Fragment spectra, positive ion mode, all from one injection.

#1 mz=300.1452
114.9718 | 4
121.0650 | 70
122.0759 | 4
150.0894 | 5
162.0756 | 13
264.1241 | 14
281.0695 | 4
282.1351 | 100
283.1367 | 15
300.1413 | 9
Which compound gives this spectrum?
Likely formula C14H21NO6 ([M+H]+, ion C14H22NO6+). RT 0.7 min.
Possible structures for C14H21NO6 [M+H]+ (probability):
  Oc1ccc(CCNCC2(O)OCC(O)C(O)C2O)cc1 (in silico), p=6%
  OCC1OC(O)(CNCCc2ccc(O)cc2)C(O)C1O (in silico), p=5%
  something else, p=89%
Peak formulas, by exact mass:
  121.0650 C8H9O+
  264.1241 C14H18NO4+ (2 H2O lost)
  282.1351 C14H20NO5+ (H2O lost)

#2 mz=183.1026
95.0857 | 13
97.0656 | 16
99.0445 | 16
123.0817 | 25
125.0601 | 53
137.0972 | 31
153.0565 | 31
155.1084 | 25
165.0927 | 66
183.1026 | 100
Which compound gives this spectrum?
Composition C10H15O3+; not identified further. RT 2.7 min.
Peak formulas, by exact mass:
  95.0857 C7H11+ (C3H4O3 lost)
  97.0656 C6H9O+ (C4H6O2 lost)
  99.0445 C5H7O2+ (C5H8O lost)
  123.0817 C8H11O+ (C2H4O2 lost)
  125.0601 C7H9O2+ (C3H6O lost)
  137.0972 C9H13O+ (CH2O2 lost)
  155.1084 C9H15O2+ (CO lost)
  165.0927 C10H13O2+ (H2O lost)
  183.1026 C10H15O3+ precursor

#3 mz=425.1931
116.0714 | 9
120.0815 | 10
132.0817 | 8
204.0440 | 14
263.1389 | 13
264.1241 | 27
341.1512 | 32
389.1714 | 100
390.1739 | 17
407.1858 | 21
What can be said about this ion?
Likely formula C20H28N2O8 ([M+H]+, ion C20H29N2O8+). Likely class: Carboxylic acids and derivatives. RT 2.8 min.
Possible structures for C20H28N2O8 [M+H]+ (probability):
  O=C(CNC(Cc1ccccc1)C(=O)N1CCCC1C(=O)O)C(O)C(O)C(O)CO (in silico), p=11%
  O=C(O)C1CCCN1C(=O)C(Cc1ccccc1)NCC1(O)OC(CO)C(O)C1O (in silico), p=4%
  something else, p=85%
Peak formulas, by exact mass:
  116.0714 C5H10NO2+
  120.0815 C8H10N+
  132.0817 C9H10N+
  204.0440 C11H8O4+•
  264.1241 C14H18NO4+
  341.1512 C19H21N2O4+ (CH8O4 lost)
  389.1714 C20H25N2O6+ (2 H2O lost)
  407.1858 C20H27N2O7+ (H2O lost)

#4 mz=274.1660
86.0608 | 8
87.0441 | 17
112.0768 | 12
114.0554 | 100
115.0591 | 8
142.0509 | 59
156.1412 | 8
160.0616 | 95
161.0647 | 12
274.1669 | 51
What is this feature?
Likely formula C13H23NO5 ([M+H]+, ion C13H24NO5+). Likely class: Carboxylic acids and derivatives. RT 2.8 min.
Possible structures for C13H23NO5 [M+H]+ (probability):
  CCCCCC(=O)CC(NCCCC(=O)O)C(=O)O (in silico), p=21%
  something else, p=79%
Peak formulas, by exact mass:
  86.0608 C4H8NO+
  87.0441 C4H7O2+
  112.0768 C6H10NO+
  114.0554 C5H8NO2+
  142.0509 C6H8NO3+
  160.0616 C6H10NO4+
  274.1669 C13H24NO5+ precursor

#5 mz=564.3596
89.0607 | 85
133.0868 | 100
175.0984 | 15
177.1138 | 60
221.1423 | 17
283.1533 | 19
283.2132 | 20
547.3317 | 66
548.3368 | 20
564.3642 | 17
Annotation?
dodecaethylene glycol, OCCOCCOCCOCCOCCOCCOCCOCCOCCOCCOCCOCCO; C24H50O13, [M+NH4]+. No standard was run. Likely class: Organooxygen compounds. RT 2.9 min.
Possible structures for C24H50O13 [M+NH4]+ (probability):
  dodecaethylene glycol, OCCOCCOCCOCCOCCOCCOCCOCCOCCOCCOCCOCCO, p=92%
  something else, p=8%
Peak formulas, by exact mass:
  89.0607 C4H9O2+ (piece *CCOCCO)
  133.0868 C6H13O3+ (piece *CCOCCOCCO)
  175.0984 C8H15O4+
  177.1138 C8H17O4+ (piece *CCOCCOCCOCCO)
  221.1423 C13H19NO2+•
  564.3642 C24H54NO13+ precursor

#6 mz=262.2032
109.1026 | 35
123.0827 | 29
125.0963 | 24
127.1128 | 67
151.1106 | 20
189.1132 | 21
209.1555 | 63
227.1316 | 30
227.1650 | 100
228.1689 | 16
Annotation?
Likely formula C13H24O4 ([M+NH4]+, ion C13H28NO4+). RT 3.0 min.
Peak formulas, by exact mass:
  109.1026 C8H13+
  125.0963 C8H13O+
  127.1128 C8H15O+
  189.1132 C9H17O4+ (C4H11N lost)
  209.1555 C13H21O2+ (2 H2O + NH3 lost)
  227.1650 C13H23O3+ (H2O + NH3 lost)

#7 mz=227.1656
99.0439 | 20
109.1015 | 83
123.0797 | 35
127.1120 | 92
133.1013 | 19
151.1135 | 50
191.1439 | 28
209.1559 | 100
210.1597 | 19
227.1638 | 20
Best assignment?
Composition C13H23O3+; not identified further. RT 3.0 min.
Peak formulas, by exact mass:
  99.0439 C5H7O2+
  109.1015 C8H13+
  127.1120 C8H15O+
  133.1013 C10H13+ (C3H10O3 lost)
  151.1135 C10H15O+ (C3H8O2 lost)
  191.1439 C13H19O+ (2 H2O lost)
  209.1559 C13H21O2+ (H2O lost)
  227.1638 C13H23O3+ precursor

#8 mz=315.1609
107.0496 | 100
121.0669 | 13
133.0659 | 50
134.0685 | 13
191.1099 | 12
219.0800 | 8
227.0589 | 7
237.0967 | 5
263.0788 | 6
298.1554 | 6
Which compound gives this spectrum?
Likely formula C19H22O4 ([M+H]+, ion C19H23O4+). RT 3.0 min.
Peak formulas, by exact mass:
  107.0496 C7H7O+
  133.0659 C9H9O+

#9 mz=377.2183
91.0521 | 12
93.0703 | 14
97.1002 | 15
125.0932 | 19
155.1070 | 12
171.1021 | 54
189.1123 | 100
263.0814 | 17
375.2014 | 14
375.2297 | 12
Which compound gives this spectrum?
Composition C18H33O8+; not identified further. RT 3.0 min.
Peak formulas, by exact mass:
  93.0703 C7H9+
  155.1070 C9H15O2+
  171.1021 C9H15O3+
  189.1123 C9H17O4+

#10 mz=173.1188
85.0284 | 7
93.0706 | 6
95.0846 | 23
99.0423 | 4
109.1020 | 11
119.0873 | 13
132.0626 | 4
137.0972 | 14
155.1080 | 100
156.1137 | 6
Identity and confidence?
Likely formula C9H16O3 ([M+H]+, ion C9H17O3+). RT 3.4 min.
Possible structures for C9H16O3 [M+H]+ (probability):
  4-oxononanoic acid, CCCCCC(=O)CCC(=O)O, p=20%
  6-(2-hydroxybutyl)oxan-2-one, CCC(O)CC1CCCC(=O)O1, p=6%
  something else, p=74%
Peak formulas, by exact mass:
  85.0284 C4H5O2+ (C5H12O lost)
  93.0706 C7H9+ (C2H8O3 lost)
  109.1020 C8H13+ (CH2O2 + H2O lost)
  137.0972 C9H13O+ (2 H2O lost)
  155.1080 C9H15O2+ (H2O lost)

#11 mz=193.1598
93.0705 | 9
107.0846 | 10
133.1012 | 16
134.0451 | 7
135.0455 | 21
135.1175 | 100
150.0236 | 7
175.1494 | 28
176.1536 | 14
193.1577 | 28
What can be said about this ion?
Composition C13H21O+; not identified further. RT 3.4 min.
Possible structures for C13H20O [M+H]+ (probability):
  Ionone, CC(=O)C=CC1C(C)=CCCC1(C)C, p=21%
  beta-ionone, CC(=O)C=CC1=C(C)CCCC1(C)C, p=13%
  pseudoionone, CC(=O)C=CC=C(C)CCC=C(C)C, p=9%
  gamma-ionone, C=C1CCCC(C)(C)C1C=CC(C)=O, p=8%
  something else, p=49%
Peak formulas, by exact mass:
  93.0705 C7H9+
  133.1012 C10H13+ (C3H8O lost)
  135.1175 C10H15+ (C3H6O lost)
  175.1494 C13H19+ (H2O lost)
  193.1577 C13H21O+ precursor

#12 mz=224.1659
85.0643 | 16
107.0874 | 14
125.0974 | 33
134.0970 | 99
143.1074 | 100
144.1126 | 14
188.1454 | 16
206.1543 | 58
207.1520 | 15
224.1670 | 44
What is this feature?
Likely formula C13H21NO2 ([M+H]+, ion C13H22NO2+). RT 3.6 min.
Peak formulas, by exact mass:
  85.0643 C5H9O+
  125.0974 C8H13O+ (C5H9NO lost)
  134.0970 C9H12N+ (C4H10O2 lost)
  143.1074 C8H15O2+ (C5H7N lost)
  188.1454 C13H18N+ (2 H2O lost)
  206.1543 C13H20NO+ (H2O lost)
  224.1670 C13H22NO2+ precursor

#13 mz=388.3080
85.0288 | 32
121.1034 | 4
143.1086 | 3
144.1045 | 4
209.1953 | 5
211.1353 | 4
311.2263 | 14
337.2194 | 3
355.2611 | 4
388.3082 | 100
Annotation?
Composition C21H42NO5+; not identified further. Likely class: Fatty Acyls. RT 3.8 min.
Peak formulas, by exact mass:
  85.0288 C4H5O2+
  211.1353 C12H19O3+
  388.3082 C21H42NO5+ precursor

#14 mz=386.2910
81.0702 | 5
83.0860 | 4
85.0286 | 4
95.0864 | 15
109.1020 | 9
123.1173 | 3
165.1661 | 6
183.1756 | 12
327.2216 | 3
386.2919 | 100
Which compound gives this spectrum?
Composition C21H40NO5+; not identified further. RT 4.0 min.
Peak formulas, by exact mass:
  81.0702 C6H9+
  83.0860 C6H11+
  85.0286 C4H5O2+
  95.0864 C7H11+
  109.1020 C8H13+
  123.1173 C9H15+
  183.1756 C12H23O+
  386.2919 C21H40NO5+ precursor

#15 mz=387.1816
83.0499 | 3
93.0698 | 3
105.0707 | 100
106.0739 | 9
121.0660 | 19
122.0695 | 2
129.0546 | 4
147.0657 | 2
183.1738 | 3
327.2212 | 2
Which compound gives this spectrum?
Likely formula C22H26O6 ([M+H]+, ion C22H27O6+). RT 4.1 min.
Possible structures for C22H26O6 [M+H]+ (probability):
  Cc1ccc(C2OC3COC(c4ccc(C)cc4)OC3C(C(O)CO)O2)cc1, p=51%
  Cc1ccc(C2OCC(C3OC(c4ccc(C)cc4)OC3C(O)CO)O2)cc1, p=5%
  Cc1ccc(C2OCC(C(O)C(O)C3COC(c4ccc(C)cc4)O3)O2)cc1, p=4%
  something else, p=40%
Peak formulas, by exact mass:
  105.0707 C8H9+
  121.0660 C8H9O+
  129.0546 C6H9O3+

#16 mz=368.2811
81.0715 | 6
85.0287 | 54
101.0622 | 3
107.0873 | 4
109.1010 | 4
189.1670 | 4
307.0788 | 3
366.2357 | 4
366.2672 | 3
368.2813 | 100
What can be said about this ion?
Composition C21H38NO4+; not identified further. Likely class: Fatty Acyls. RT 4.2 min.
Peak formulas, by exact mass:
  85.0287 C4H5O2+
  109.1010 C8H13+
  368.2813 C21H38NO4+ precursor

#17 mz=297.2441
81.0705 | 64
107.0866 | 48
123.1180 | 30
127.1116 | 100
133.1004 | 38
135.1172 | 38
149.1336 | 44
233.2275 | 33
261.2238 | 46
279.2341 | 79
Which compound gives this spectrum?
Composition C18H33O3+; not identified further. RT 4.2 min.
Peak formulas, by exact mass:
  81.0705 C6H9+
  107.0866 C8H11+
  123.1180 C9H15+
  127.1116 C8H15O+
  135.1172 C10H15+
  149.1336 C11H17+
  233.2275 C17H29+ (CH2O2 + H2O lost)
  261.2238 C18H29O+ (2 H2O lost)
  279.2341 C18H31O2+ (H2O lost)

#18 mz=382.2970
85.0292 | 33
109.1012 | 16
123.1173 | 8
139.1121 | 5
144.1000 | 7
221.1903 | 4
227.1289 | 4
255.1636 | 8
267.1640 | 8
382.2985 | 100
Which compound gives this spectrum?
Composition C22H40NO4+; not identified further. RT 4.2 min.
Peak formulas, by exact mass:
  85.0292 C4H5O2+
  109.1012 C8H13+
  123.1173 C9H15+
  139.1121 C9H15O+
  221.1903 C15H25O+
  227.1289 C12H19O4+
  382.2985 C22H40NO4+ precursor

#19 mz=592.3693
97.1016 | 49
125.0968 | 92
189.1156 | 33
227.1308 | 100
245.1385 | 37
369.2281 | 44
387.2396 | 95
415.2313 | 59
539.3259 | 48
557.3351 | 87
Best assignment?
Composition C29H54NO11+; not identified further. RT 4.4 min.
Peak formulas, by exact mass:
  97.1016 C7H13+
  125.0968 C8H13O+
  189.1156 C12H15NO+•
  227.1308 C15H17NO+•
  245.1385 C12H21O5+
  369.2281 C20H33O6+
  387.2396 C20H35O7+
  539.3259 C29H47O9+ (2 H2O + NH3 lost)
  557.3351 C29H49O10+ (H2O + NH3 lost)

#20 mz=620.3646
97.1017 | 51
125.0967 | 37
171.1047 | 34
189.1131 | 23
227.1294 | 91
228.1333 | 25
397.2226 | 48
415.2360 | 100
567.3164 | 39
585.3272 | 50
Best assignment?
Composition C30H54NO12+; not identified further. RT 4.5 min.
Peak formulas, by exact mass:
  97.1017 C7H13+
  125.0967 C8H13O+
  171.1047 C12H13N+•
  189.1131 C9H17O4+
  227.1294 C12H19O4+
  397.2226 C21H33O7+
  415.2360 C21H35O8+
  567.3164 C30H47O10+ (2 H2O + NH3 lost)
  585.3272 C30H49O11+ (H2O + NH3 lost)

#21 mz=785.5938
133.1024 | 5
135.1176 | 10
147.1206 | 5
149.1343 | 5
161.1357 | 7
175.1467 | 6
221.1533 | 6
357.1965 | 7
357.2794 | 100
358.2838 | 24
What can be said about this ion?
Composition C48H81O8+; not identified further. Likely class: Steroids and steroid derivatives. RT 4.6 min.
Peak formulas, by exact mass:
  133.1024 C10H13+
  135.1176 C10H15+
  149.1343 C11H17+
  357.2794 C24H37O2+

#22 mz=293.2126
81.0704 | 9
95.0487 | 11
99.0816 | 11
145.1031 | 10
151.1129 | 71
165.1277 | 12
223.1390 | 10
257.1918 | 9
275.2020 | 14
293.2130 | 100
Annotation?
Composition C18H29O3+; not identified further. RT 5.0 min.
Peak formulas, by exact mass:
  81.0704 C6H9+
  99.0816 C6H11O+
  151.1129 C10H15O+
  165.1277 C11H17O+
  257.1918 C18H25O+ (2 H2O lost)
  275.2020 C18H27O2+ (H2O lost)
  293.2130 C18H29O3+ precursor

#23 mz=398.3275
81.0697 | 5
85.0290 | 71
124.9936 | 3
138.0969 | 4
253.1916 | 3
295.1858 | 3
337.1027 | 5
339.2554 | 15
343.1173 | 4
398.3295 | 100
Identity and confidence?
Composition C23H44NO4+; not identified further. Likely class: Fatty Acyls. RT 5.0 min.
Peak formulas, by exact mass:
  81.0697 C6H9+
  85.0290 C4H5O2+
  339.2554 C20H35O4+ (C3H9N lost)
  398.3295 C23H44NO4+ precursor

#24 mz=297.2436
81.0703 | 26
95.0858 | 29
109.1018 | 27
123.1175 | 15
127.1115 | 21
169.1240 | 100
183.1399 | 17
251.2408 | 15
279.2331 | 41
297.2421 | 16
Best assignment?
Composition C18H33O3+; not identified further. RT 5.8 min.
Peak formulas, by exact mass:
  81.0703 C6H9+
  95.0858 C7H11+
  109.1018 C8H13+
  123.1175 C9H15+
  127.1115 C8H15O+
  169.1240 C10H17O2+
  183.1399 C11H19O2+
  279.2331 C18H31O2+ (H2O lost)
  297.2421 C18H33O3+ precursor

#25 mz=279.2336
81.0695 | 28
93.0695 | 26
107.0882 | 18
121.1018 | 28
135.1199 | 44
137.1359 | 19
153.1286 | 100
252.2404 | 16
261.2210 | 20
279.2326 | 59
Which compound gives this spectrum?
Composition C18H31O2+; not identified further. RT 5.9 min.
Peak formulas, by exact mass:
  81.0695 C6H9+
  93.0695 C7H9+
  121.1018 C9H13+
  153.1286 C10H17O+
  279.2326 C18H31O2+ precursor

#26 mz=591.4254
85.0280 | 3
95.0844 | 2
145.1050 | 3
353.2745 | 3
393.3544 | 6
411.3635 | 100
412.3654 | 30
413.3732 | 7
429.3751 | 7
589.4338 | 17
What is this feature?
Likely formula C35H58O7 ([M+H]+, ion C35H59O7+). RT 6.7 min.
Possible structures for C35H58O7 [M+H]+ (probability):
  CCC(CCC(C)C1CCC2C3C(=O)C=C4CC(OC5OC(CO)C(O)C(O)C5O)CCC4(C)C3CCC12C)C(C)C, p=47%
  something else, p=53%
Peak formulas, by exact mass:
  393.3544 C29H45+
  411.3635 C29H47O+
  429.3751 C29H49O2+

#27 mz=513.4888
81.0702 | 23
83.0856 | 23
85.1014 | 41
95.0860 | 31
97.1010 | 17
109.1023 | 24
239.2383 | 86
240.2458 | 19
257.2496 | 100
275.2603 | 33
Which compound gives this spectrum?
Composition C32H65O4+; not identified further. RT 7.2 min.
Peak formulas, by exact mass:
  81.0702 C6H9+
  83.0856 C6H11+
  85.1014 C6H13+
  95.0860 C7H11+
  97.1010 C7H13+
  109.1023 C8H13+
  239.2383 C16H31O+
  257.2496 C16H33O2+
  275.2603 C16H35O3+

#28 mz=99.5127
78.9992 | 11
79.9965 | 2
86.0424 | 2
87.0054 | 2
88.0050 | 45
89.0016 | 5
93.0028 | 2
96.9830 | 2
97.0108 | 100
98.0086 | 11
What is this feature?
Unknown. RT 8.0 min.

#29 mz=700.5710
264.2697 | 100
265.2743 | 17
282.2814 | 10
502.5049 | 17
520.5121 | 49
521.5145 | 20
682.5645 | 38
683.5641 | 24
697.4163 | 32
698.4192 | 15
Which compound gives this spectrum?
hexosylceramide; HexCer 18:1;O2/16:0; C40H77NO8; [M+H]+. RT 8.9 min.
Peak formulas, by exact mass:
  264.2697 C18H34N+
  282.2814 C18H36NO+
  520.5121 C34H66NO2+
  682.5645 C40H76NO7+ (H2O lost)

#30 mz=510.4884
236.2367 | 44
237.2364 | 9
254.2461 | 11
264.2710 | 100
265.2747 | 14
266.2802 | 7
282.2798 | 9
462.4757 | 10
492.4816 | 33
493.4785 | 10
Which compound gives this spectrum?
[M+H]+ of Cer 32:1;O2, C32H63NO3 (rule-based lipid annotation). RT 9.3 min.
Peak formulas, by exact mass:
  264.2710 C18H34N+
  282.2798 C18H36NO+
  492.4816 C32H62NO2+ (H2O lost)

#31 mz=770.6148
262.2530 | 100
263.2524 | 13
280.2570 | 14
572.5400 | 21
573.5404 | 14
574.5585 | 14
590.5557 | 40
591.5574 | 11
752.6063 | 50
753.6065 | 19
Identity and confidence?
Likely formula C44H83NO9 ([M+H]+, ion C44H84NO9+). Likely class: Sphingolipids. RT 9.5 min.
Peak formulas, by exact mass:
  262.2530 C18H32N+
  573.5404 C42H69+
  574.5585 C38H72NO2+
  590.5557 C38H72NO3+
  752.6063 C44H82NO8+ (H2O lost)

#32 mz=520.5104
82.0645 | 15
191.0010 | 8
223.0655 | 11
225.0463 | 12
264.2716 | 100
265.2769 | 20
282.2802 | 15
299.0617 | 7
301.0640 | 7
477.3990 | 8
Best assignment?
Cer 18:1;O2/16:0, C34H67NO3, [M+H-H2O]+; ceramide by its class-specific fragments. Double-bond positions are not determined. RT 9.9 min.
Peak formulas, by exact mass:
  264.2716 C18H34N+
  282.2802 C18H36NO+

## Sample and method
Source: Homo sapiens
Acquired on: maXis
Run details: material: stool; treatment: antibiotic use: <1 week; cesarean delivery: No; clinical group: rotavirus vaccine responder; extract: 90% ethanol
Title: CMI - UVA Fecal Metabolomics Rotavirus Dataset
